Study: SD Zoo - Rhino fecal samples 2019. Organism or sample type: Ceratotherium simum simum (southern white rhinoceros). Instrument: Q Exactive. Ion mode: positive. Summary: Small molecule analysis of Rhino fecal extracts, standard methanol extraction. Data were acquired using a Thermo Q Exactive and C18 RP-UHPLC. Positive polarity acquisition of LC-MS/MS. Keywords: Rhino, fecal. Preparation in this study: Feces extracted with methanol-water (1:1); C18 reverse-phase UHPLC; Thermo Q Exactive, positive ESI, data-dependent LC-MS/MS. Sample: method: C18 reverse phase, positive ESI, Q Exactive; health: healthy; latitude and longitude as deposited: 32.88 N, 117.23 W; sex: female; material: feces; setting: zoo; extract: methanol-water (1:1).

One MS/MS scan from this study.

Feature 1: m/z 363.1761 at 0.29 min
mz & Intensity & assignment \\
363.176 & 1.00 & precursor \\
273.144 & 0.25 & C12H21N2O5+ loss of C3H6O3 \\
183.113 & 0.03 & C9H15N2O2+ \\
334.836 & 0.03 &  \\
214.095 & 0.03 & C9H14N2O4+• \\
244.142 & 0.03 &  \\
272.126 & 0.02 &  \\
215.103 & 0.02 & C9H15N2O4+ \\
191.082 & 0.02 & C10H11N2O2+ \\
345.167 & 0.01 & C15H25N2O7+ loss of H2O \\
327.156 & 0.01 &  \\
84.081 & 0.01 & C5H10N+ \\
255.133 & 0.01 & C12H19N2O4+ \\
86.060 & 0.01 &  \\
81.034 & 0.01 &  \\
56.050 & 0.01 &  \\
What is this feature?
Level 4: C15H26N2O8 | [M+H]+.
